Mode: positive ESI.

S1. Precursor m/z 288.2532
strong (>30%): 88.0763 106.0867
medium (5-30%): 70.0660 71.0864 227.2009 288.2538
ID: Lauryl diethanolamide, CCCCCCCCCCCC(=O)N(CCO)CCO or a close isomer (C16H33NO3, [M+H]+). Likely class: Fatty Acyls. RT 1705 s.
Candidates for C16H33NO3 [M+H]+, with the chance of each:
Lauryl diethanolamide, CCCCCCCCCCCC(=O)N(CCO)CCO 0.16
something else 0.84
Annotated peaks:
m/z 70.0660 C4H8N+
m/z 71.0864 C5H11+
m/z 88.0763 C4H10NO+
m/z 106.0867 C4H12NO2+ (loss of C12H22O)
m/z 227.2009 C14H27O2+ (loss of C2H7NO)
m/z 288.2538 C16H34NO3+ precursor

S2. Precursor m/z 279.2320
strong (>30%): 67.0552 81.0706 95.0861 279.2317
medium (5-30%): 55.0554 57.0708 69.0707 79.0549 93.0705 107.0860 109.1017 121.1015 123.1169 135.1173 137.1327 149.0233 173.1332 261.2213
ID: The ion is C18H31O2+. Likely class: Fatty Acyls. RT 1708 s.
Annotated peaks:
m/z 55.0554 C4H7+
m/z 57.0708 C4H9+
m/z 67.0552 C5H7+
m/z 69.0707 C5H9+
m/z 79.0549 C6H7+
m/z 81.0706 C6H9+ (loss of C12H22O2)
m/z 93.0705 C7H9+ (loss of C11H22O2)
m/z 95.0861 C7H11+ (loss of C11H20O2)
m/z 107.0860 C8H11+ (loss of C10H20O2)
m/z 109.1017 C8H13+ (loss of C10H18O2)
m/z 121.1015 C9H13+ (loss of C9H18O2)
m/z 123.1169 C9H15+ (loss of C9H16O2)
m/z 135.1173 C10H15+ (loss of C8H16O2)
m/z 137.1327 C10H17+ (loss of C8H14O2)
m/z 279.2317 C18H31O2+ precursor

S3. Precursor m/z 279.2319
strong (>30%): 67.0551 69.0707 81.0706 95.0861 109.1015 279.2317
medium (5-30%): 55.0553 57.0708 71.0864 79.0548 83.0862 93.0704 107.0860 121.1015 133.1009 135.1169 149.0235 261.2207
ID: The ion is C18H31O2+. Likely class: Fatty Acyls. RT 1719 s.
Annotated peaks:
m/z 55.0553 C4H7+
m/z 57.0708 C4H9+
m/z 67.0551 C5H7+
m/z 69.0707 C5H9+
m/z 71.0864 C5H11+
m/z 79.0548 C6H7+
m/z 81.0706 C6H9+ (loss of C12H22O2)
m/z 83.0862 C6H11+ (loss of C12H20O2)
m/z 93.0704 C7H9+ (loss of C11H22O2)
m/z 95.0861 C7H11+ (loss of C11H20O2)
m/z 107.0860 C8H11+ (loss of C10H20O2)
m/z 109.1015 C8H13+ (loss of C10H18O2)
m/z 121.1015 C9H13+ (loss of C9H18O2)
m/z 133.1009 C10H13+ (loss of C8H18O2)
m/z 135.1169 C10H15+ (loss of C8H16O2)
m/z 279.2317 C18H31O2+ precursor

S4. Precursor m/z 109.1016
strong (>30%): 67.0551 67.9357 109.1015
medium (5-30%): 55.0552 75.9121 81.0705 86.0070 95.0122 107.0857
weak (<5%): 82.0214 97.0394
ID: The ion is C8H13+. May be an in-source fragment. RT 1729 s.
Annotated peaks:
m/z 55.0552 C4H7+ (loss of C4H6)
m/z 67.0551 C5H7+ (loss of C3H6)
m/z 81.0705 C6H9+ (loss of C2H4)
m/z 109.1015 C8H13+ precursor

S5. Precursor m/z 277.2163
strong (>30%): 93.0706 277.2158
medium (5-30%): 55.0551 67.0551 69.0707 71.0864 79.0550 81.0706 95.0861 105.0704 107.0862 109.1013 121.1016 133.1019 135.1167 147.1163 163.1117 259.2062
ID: The ion is C18H29O2+. RT 1731 s.
Annotated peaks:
m/z 55.0551 C4H7+
m/z 67.0551 C5H7+
m/z 69.0707 C5H9+
m/z 71.0864 C5H11+
m/z 79.0550 C6H7+ (loss of C12H22O2)
m/z 81.0706 C6H9+ (loss of C12H20O2)
m/z 93.0706 C7H9+ (loss of C11H20O2)
m/z 95.0861 C7H11+ (loss of C11H18O2)
m/z 105.0704 C8H9+ (loss of C10H20O2)
m/z 107.0862 C8H11+ (loss of C10H18O2)
m/z 109.1013 C8H13+ (loss of C10H16O2)
m/z 121.1016 C9H13+ (loss of C9H16O2)
m/z 133.1019 C10H13+ (loss of C8H16O2)
m/z 135.1167 C10H15+ (loss of C8H14O2)
m/z 163.1117 C11H15O+ (loss of C7H14O)
m/z 259.2062 C18H27O+ (loss of H2O)
m/z 277.2158 C18H29O2+ precursor

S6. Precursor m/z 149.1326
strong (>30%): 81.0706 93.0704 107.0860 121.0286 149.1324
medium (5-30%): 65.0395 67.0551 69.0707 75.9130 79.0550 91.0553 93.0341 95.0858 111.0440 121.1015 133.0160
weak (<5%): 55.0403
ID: The ion is C11H17+. RT 1745 s.
Annotated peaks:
m/z 65.0395 C5H5+ (loss of C6H12)
m/z 67.0551 C5H7+ (loss of C6H10)
m/z 69.0707 C5H9+ (loss of C6H8)
m/z 79.0550 C6H7+ (loss of C5H10)
m/z 81.0706 C6H9+ (loss of C5H8)
m/z 91.0553 C7H7+ (loss of C4H10)
m/z 93.0704 C7H9+ (loss of C4H8)
m/z 95.0858 C7H11+ (loss of C4H6)
m/z 107.0860 C8H11+ (loss of C3H6)
m/z 121.1015 C9H13+ (loss of C2H4)
m/z 149.1324 C11H17+ precursor

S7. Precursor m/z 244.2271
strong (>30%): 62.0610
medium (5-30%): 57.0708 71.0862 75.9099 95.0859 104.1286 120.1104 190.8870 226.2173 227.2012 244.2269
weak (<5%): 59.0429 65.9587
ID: N-lauroylethanolamine, CCCCCCCCCCCC(=O)NCCO or a close isomer (C14H29NO2, [M+H]+). Likely class: Organonitrogen compounds. RT 1763 s.
Candidates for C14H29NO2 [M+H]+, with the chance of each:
N-lauroylethanolamine, CCCCCCCCCCCC(=O)NCCO 0.90
something else 0.10
Annotated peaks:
m/z 57.0708 C4H9+ (loss of C10H21NO2)
m/z 62.0610 C2H8NO+ (loss of C12H22O)
m/z 71.0862 C5H11+ (loss of C9H19NO2)
m/z 95.0859 C7H11+ (loss of C7H19NO2)
m/z 226.2173 C14H28NO+ (loss of H2O)
m/z 227.2012 C14H27O2+ (loss of NH3)
m/z 244.2269 C14H30NO2+ precursor

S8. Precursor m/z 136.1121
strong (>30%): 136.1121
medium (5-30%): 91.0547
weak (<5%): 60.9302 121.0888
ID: The ion is C9H14N+. RT 1766 s.
Annotated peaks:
m/z 91.0547 C7H7+ (loss of C2H7N)
m/z 121.0888 C8H11N+•
m/z 136.1121 C9H14N+ precursor

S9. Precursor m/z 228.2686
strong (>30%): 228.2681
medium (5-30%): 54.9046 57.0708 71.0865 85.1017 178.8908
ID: The ion is C15H34N+. Likely class: Organonitrogen compounds. RT 1774 s.
Annotated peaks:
m/z 57.0708 C4H9+ (loss of C11H25N)
m/z 71.0865 C5H11+ (loss of C10H23N)
m/z 85.1017 C6H13+ (loss of C9H21N)
m/z 228.2681 C15H34N+ precursor

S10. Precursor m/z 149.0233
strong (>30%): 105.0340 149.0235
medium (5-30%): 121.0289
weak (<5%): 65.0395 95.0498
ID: The ion is C8H5O3+. May be an in-source fragment. RT 1793 s.
Annotated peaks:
m/z 105.0340 C7H5O+ (loss of CO2)
m/z 121.0289 C7H5O2+ (loss of CO)
m/z 149.0235 C8H5O3+ precursor

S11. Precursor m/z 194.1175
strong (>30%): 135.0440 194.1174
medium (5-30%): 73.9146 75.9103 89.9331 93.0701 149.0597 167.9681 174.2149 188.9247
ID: The ion is C11H16NO2+. RT 1798 s.
Annotated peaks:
m/z 93.0701 C7H9+ (loss of C4H7NO2)
m/z 135.0440 C8H7O2+ (loss of C3H9N)
m/z 149.0597 C9H9O2+ (loss of C2H7N)
m/z 194.1174 C11H16NO2+ precursor

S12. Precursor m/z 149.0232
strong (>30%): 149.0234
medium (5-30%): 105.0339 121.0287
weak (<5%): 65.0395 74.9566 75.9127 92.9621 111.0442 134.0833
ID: The ion is C8H5O3+. May be an in-source fragment. RT 1816 s.
Annotated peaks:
m/z 65.0395 C5H5+ (loss of C3O3)
m/z 105.0339 C7H5O+ (loss of CO2)
m/z 121.0287 C7H5O2+ (loss of CO)
m/z 149.0234 C8H5O3+ precursor

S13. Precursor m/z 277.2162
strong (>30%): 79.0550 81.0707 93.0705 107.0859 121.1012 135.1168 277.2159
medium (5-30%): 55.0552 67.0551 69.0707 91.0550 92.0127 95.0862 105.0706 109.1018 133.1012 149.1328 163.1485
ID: The ion is C18H29O2+. Likely class: Fatty Acyls. RT 1833 s.
Annotated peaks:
m/z 55.0552 C4H7+
m/z 67.0551 C5H7+
m/z 69.0707 C5H9+
m/z 79.0550 C6H7+ (loss of C12H22O2)
m/z 81.0707 C6H9+ (loss of C12H20O2)
m/z 91.0550 C7H7+ (loss of C11H22O2)
m/z 93.0705 C7H9+ (loss of C11H20O2)
m/z 95.0862 C7H11+ (loss of C11H18O2)
m/z 105.0706 C8H9+ (loss of C10H20O2)
m/z 107.0859 C8H11+ (loss of C10H18O2)
m/z 109.1018 C8H13+ (loss of C10H16O2)
m/z 121.1012 C9H13+ (loss of C9H16O2)
m/z 133.1012 C10H13+ (loss of C8H16O2)
m/z 135.1168 C10H15+ (loss of C8H14O2)
m/z 149.1328 C11H17+ (loss of C7H12O2)
m/z 163.1485 C12H19+ (loss of C6H10O2)
m/z 277.2159 C18H29O2+ precursor

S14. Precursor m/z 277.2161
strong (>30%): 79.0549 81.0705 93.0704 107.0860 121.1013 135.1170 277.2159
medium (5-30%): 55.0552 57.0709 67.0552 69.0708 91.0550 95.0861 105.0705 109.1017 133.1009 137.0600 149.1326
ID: The ion is C18H29O2+. Likely class: Fatty Acyls. RT 1844 s.
Annotated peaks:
m/z 55.0552 C4H7+
m/z 57.0709 C4H9+
m/z 67.0552 C5H7+
m/z 69.0708 C5H9+
m/z 79.0549 C6H7+ (loss of C12H22O2)
m/z 81.0705 C6H9+ (loss of C12H20O2)
m/z 91.0550 C7H7+ (loss of C11H22O2)
m/z 93.0704 C7H9+ (loss of C11H20O2)
m/z 95.0861 C7H11+ (loss of C11H18O2)
m/z 105.0705 C8H9+ (loss of C10H20O2)
m/z 107.0860 C8H11+ (loss of C10H18O2)
m/z 109.1017 C8H13+ (loss of C10H16O2)
m/z 121.1013 C9H13+ (loss of C9H16O2)
m/z 133.1009 C10H13+ (loss of C8H16O2)
m/z 135.1170 C10H15+ (loss of C8H14O2)
m/z 137.0600 C8H9O2+ (loss of C10H20)
m/z 149.1326 C11H17+ (loss of C7H12O2)
m/z 277.2159 C18H29O2+ precursor

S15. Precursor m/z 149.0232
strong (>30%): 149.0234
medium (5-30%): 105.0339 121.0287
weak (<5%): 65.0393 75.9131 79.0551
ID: The ion is C8H5O3+. May be an in-source fragment. RT 1851 s.
Annotated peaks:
m/z 65.0393 C5H5+ (loss of C3O3)
m/z 105.0339 C7H5O+ (loss of CO2)
m/z 121.0287 C7H5O2+ (loss of CO)
m/z 149.0234 C8H5O3+ precursor

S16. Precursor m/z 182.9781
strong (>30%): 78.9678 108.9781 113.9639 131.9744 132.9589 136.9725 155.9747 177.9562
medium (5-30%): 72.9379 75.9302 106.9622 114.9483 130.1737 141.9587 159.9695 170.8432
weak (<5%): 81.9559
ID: Likely formula C4H6O4S2 ([M+H]+, ion C4H7O4S2+). Likely class: Carboxylic acids and derivatives. RT 1863 s.
Candidates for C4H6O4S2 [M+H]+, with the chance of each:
2-(carboxymethyldisulfanyl)acetic acid, O=C(O)CSSCC(=O)O 0.56
something else 0.44
Annotated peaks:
m/z 78.9678 CH3S2+ (loss of C3H4O4)
m/z 106.9622 C2H3OS2+ (loss of C2H4O3)
m/z 108.9781 C2H5OS2+ (loss of C2H2O3)
m/z 132.9589 C3HO4S+ (loss of CH6S)
m/z 136.9725 C3H5O2S2+ (loss of CH2O2)

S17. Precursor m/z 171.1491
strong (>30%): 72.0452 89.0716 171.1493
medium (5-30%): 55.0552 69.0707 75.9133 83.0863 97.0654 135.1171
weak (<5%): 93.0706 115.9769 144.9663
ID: Likely formula C9H18N2O ([M+H]+, ion C9H19N2O+). RT 1903 s.
Candidates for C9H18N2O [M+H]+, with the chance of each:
3-Cyclohexyl-1,1-dimethylurea, CN(C)C(=O)NC1CCCCC1 0.49
something else 0.51
Annotated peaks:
m/z 55.0552 C4H7+ (loss of C5H12N2O)
m/z 69.0707 C5H9+ (loss of C4H10N2O)
m/z 72.0452 C3H6NO+ (loss of C6H13N)
m/z 83.0863 C6H11+ (loss of C3H8N2O)
m/z 89.0716 C3H9N2O+ (loss of C6H10)
m/z 93.0706 C7H9+ (loss of C2H10N2O)
m/z 97.0654 C6H9O+ (loss of C3H10N2)
m/z 171.1493 C9H19N2O+ precursor

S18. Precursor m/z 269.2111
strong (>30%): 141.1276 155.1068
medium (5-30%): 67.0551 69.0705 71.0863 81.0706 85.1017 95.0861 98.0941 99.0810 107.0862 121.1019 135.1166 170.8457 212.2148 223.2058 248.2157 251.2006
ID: The ion is C16H29O3+. RT 1904 s.
Annotated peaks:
m/z 67.0551 C5H7+
m/z 69.0705 C5H9+
m/z 71.0863 C5H11+ (loss of C11H18O3)
m/z 81.0706 C6H9+ (loss of C10H20O3)
m/z 85.1017 C6H13+ (loss of C10H16O3)
m/z 95.0861 C7H11+ (loss of C9H18O3)
m/z 99.0810 C6H11O+ (loss of C10H18O2)
m/z 107.0862 C8H11+ (loss of C8H18O3)
m/z 121.1019 C9H13+ (loss of C7H16O3)
m/z 135.1166 C10H15+ (loss of C6H14O3)
m/z 141.1276 C9H17O+ (loss of C7H12O2)
m/z 155.1068 C9H15O2+ (loss of C7H14O)
m/z 223.2058 C15H27O+ (loss of CH2O2)
m/z 251.2006 C16H27O2+ (loss of H2O)

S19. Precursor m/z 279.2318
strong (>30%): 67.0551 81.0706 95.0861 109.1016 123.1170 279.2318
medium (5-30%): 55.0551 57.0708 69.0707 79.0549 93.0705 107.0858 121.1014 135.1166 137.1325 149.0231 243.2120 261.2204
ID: The ion is C18H31O2+. Likely class: Fatty Acyls. RT 1912 s.
Annotated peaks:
m/z 55.0551 C4H7+
m/z 57.0708 C4H9+
m/z 67.0551 C5H7+
m/z 69.0707 C5H9+
m/z 79.0549 C6H7+
m/z 81.0706 C6H9+ (loss of C12H22O2)
m/z 93.0705 C7H9+ (loss of C11H22O2)
m/z 95.0861 C7H11+ (loss of C11H20O2)
m/z 107.0858 C8H11+ (loss of C10H20O2)
m/z 109.1016 C8H13+ (loss of C10H18O2)
m/z 121.1014 C9H13+ (loss of C9H18O2)
m/z 123.1170 C9H15+ (loss of C9H16O2)
m/z 135.1166 C10H15+ (loss of C8H16O2)
m/z 137.1325 C10H17+ (loss of C8H14O2)
m/z 243.2120 C18H27+ (loss of 2 H2O)
m/z 279.2318 C18H31O2+ precursor

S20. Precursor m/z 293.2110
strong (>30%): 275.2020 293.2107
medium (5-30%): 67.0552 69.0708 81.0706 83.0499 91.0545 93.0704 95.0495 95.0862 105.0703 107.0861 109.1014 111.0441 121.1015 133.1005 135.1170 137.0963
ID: The ion is C18H29O3+. RT 1913 s.
Annotated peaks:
m/z 67.0552 C5H7+
m/z 69.0708 C5H9+
m/z 81.0706 C6H9+
m/z 83.0499 C5H7O+
m/z 91.0545 C7H7+
m/z 93.0704 C7H9+
m/z 95.0495 C6H7O+ (loss of C12H22O2)
m/z 95.0862 C7H11+ (loss of C11H18O3)
m/z 105.0703 C8H9+ (loss of C10H20O3)
m/z 107.0861 C8H11+ (loss of C10H18O3)
m/z 109.1014 C8H13+ (loss of C10H16O3)
m/z 111.0441 C6H7O2+ (loss of C12H22O)
m/z 121.1015 C9H13+ (loss of C9H16O3)
m/z 135.1170 C10H15+ (loss of C8H14O3)
m/z 137.0963 C9H13O+ (loss of C9H16O2)
m/z 275.2020 C18H27O2+ (loss of H2O)
m/z 293.2107 C18H29O3+ precursor

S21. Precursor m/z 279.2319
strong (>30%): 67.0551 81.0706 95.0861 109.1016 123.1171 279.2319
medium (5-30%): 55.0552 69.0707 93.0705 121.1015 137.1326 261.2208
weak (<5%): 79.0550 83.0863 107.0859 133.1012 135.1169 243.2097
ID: The ion is C18H31O2+. Likely class: Fatty Acyls. RT 1923 s.
Annotated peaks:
m/z 55.0552 C4H7+
m/z 67.0551 C5H7+
m/z 69.0707 C5H9+
m/z 79.0550 C6H7+
m/z 81.0706 C6H9+ (loss of C12H22O2)
m/z 83.0863 C6H11+ (loss of C12H20O2)
m/z 93.0705 C7H9+ (loss of C11H22O2)
m/z 95.0861 C7H11+ (loss of C11H20O2)
m/z 107.0859 C8H11+ (loss of C10H20O2)
m/z 109.1016 C8H13+ (loss of C10H18O2)
m/z 121.1015 C9H13+ (loss of C9H18O2)
m/z 123.1171 C9H15+ (loss of C9H16O2)
m/z 133.1012 C10H13+ (loss of C8H18O2)
m/z 135.1169 C10H15+ (loss of C8H16O2)
m/z 137.1326 C10H17+ (loss of C8H14O2)
m/z 279.2319 C18H31O2+ precursor

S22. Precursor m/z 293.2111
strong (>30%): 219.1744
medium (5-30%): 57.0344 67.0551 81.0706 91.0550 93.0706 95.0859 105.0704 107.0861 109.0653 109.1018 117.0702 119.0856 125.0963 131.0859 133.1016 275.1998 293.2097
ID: The ion is C18H29O3+. RT 1924 s.
Annotated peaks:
m/z 57.0344 C3H5O+
m/z 67.0551 C5H7+
m/z 81.0706 C6H9+
m/z 91.0550 C7H7+
m/z 93.0706 C7H9+
m/z 95.0859 C7H11+ (loss of C11H18O3)
m/z 105.0704 C8H9+ (loss of C10H20O3)
m/z 107.0861 C8H11+ (loss of C10H18O3)
m/z 109.0653 C7H9O+ (loss of C11H20O2)
m/z 109.1018 C8H13+ (loss of C10H16O3)
m/z 117.0702 C9H9+ (loss of C9H20O3)
m/z 119.0856 C9H11+ (loss of C9H18O3)
m/z 125.0963 C8H13O+ (loss of C10H16O2)
m/z 131.0859 C10H11+ (loss of C8H18O3)
m/z 133.1016 C10H13+ (loss of C8H16O3)
m/z 219.1744 C15H23O+ (loss of C3H6O2)
m/z 293.2097 C18H29O3+ precursor

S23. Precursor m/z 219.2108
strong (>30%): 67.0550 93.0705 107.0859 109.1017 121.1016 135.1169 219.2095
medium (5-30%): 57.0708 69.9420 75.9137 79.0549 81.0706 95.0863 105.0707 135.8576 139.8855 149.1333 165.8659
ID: The ion is C16H27+. RT 1924 s.
Annotated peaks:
m/z 57.0708 C4H9+ (loss of C12H18)
m/z 67.0550 C5H7+ (loss of C11H20)
m/z 79.0549 C6H7+ (loss of C10H20)
m/z 81.0706 C6H9+ (loss of C10H18)
m/z 93.0705 C7H9+ (loss of C9H18)
m/z 95.0863 C7H11+ (loss of C9H16)
m/z 105.0707 C8H9+ (loss of C8H18)
m/z 107.0859 C8H11+ (loss of C8H16)
m/z 109.1017 C8H13+ (loss of C8H14)
m/z 121.1016 C9H13+ (loss of C7H14)
m/z 135.1169 C10H15+ (loss of C6H12)
m/z 149.1333 C11H17+ (loss of C5H10)
m/z 219.2095 C16H27+ precursor

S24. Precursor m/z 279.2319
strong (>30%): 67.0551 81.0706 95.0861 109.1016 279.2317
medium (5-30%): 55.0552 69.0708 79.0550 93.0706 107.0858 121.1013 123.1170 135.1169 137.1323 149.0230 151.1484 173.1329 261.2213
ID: The ion is C18H31O2+. Likely class: Fatty Acyls. RT 1934 s.
Annotated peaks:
m/z 55.0552 C4H7+
m/z 67.0551 C5H7+
m/z 69.0708 C5H9+
m/z 79.0550 C6H7+
m/z 81.0706 C6H9+ (loss of C12H22O2)
m/z 93.0706 C7H9+ (loss of C11H22O2)
m/z 95.0861 C7H11+ (loss of C11H20O2)
m/z 107.0858 C8H11+ (loss of C10H20O2)
m/z 109.1016 C8H13+ (loss of C10H18O2)
m/z 121.1013 C9H13+ (loss of C9H18O2)
m/z 123.1170 C9H15+ (loss of C9H16O2)
m/z 135.1169 C10H15+ (loss of C8H16O2)
m/z 137.1323 C10H17+ (loss of C8H14O2)
m/z 151.1484 C11H19+ (loss of C7H12O2)
m/z 279.2317 C18H31O2+ precursor

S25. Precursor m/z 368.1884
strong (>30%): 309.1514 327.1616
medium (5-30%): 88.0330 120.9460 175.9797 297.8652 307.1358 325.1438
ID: Unknown. RT 1936 s.

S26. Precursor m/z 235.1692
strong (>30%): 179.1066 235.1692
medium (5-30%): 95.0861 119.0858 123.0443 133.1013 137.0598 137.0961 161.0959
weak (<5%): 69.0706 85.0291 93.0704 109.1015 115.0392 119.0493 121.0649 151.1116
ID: The ion is C15H23O2+. RT 1939 s.
Annotated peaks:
m/z 85.0291 C4H5O2+ (loss of C11H18)
m/z 95.0861 C7H11+ (loss of C8H12O2)
m/z 119.0493 C8H7O+ (loss of C7H16O)
m/z 119.0858 C9H11+ (loss of C6H12O2)
m/z 123.0443 C7H7O2+ (loss of C8H16)
m/z 133.1013 C10H13+ (loss of C5H10O2)
m/z 137.0598 C8H9O2+ (loss of C7H14)
m/z 137.0961 C9H13O+ (loss of C6H10O)
m/z 151.1116 C10H15O+ (loss of C5H8O)
m/z 161.0959 C11H13O+ (loss of C4H10O)
m/z 179.1066 C11H15O2+ (loss of C4H8)
m/z 235.1692 C15H23O2+ precursor

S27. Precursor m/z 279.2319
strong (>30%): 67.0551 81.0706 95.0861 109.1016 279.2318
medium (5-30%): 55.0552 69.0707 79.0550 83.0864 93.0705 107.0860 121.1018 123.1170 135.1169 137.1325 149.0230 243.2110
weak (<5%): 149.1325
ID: The ion is C18H31O2+. Likely class: Fatty Acyls. RT 1945 s.
Annotated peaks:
m/z 55.0552 C4H7+
m/z 67.0551 C5H7+
m/z 69.0707 C5H9+
m/z 79.0550 C6H7+
m/z 81.0706 C6H9+ (loss of C12H22O2)
m/z 83.0864 C6H11+ (loss of C12H20O2)
m/z 93.0705 C7H9+ (loss of C11H22O2)
m/z 95.0861 C7H11+ (loss of C11H20O2)
m/z 107.0860 C8H11+ (loss of C10H20O2)
m/z 109.1016 C8H13+ (loss of C10H18O2)
m/z 121.1018 C9H13+ (loss of C9H18O2)
m/z 123.1170 C9H15+ (loss of C9H16O2)
m/z 135.1169 C10H15+ (loss of C8H16O2)
m/z 137.1325 C10H17+ (loss of C8H14O2)
m/z 149.1325 C11H17+ (loss of C7H14O2)
m/z 243.2110 C18H27+ (loss of 2 H2O)
m/z 279.2318 C18H31O2+ precursor

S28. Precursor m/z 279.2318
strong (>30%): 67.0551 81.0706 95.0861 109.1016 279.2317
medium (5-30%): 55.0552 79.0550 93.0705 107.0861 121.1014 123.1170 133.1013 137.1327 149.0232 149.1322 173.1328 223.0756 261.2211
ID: The ion is C18H31O2+. Likely class: Fatty Acyls. RT 1957 s.
Annotated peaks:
m/z 55.0552 C4H7+
m/z 67.0551 C5H7+
m/z 79.0550 C6H7+
m/z 81.0706 C6H9+ (loss of C12H22O2)
m/z 93.0705 C7H9+ (loss of C11H22O2)
m/z 95.0861 C7H11+ (loss of C11H20O2)
m/z 107.0861 C8H11+ (loss of C10H20O2)
m/z 109.1016 C8H13+ (loss of C10H18O2)
m/z 121.1014 C9H13+ (loss of C9H18O2)
m/z 123.1170 C9H15+ (loss of C9H16O2)
m/z 133.1013 C10H13+ (loss of C8H18O2)
m/z 137.1327 C10H17+ (loss of C8H14O2)
m/z 149.1322 C11H17+ (loss of C7H14O2)
m/z 279.2317 C18H31O2+ precursor

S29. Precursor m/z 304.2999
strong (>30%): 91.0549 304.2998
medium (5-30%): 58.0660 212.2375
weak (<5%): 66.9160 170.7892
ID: Benzododecinium, CCCCCCCCCCCC[N+](C)(C)Cc1ccccc1 or a close isomer (C21H38N, [M]+). Likely class: Benzene and substituted derivatives. RT 1963 s.
Candidates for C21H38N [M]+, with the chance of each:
Benzododecinium, CCCCCCCCCCCC[N+](C)(C)Cc1ccccc1 0.97
something else 0.03
Annotated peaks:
m/z 58.0660 C3H8N+
m/z 91.0549 C7H7+
m/z 212.2375 C14H30N+ (loss of C7H8)
m/z 304.2998 C21H38N+ precursor

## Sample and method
MS platform: Q Exactive
Material: sewage sludge
Method: iterative inclusion list acquisition
Study: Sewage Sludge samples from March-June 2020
Tags: sludge, wastewater, pharmaceuticals, COVID-19
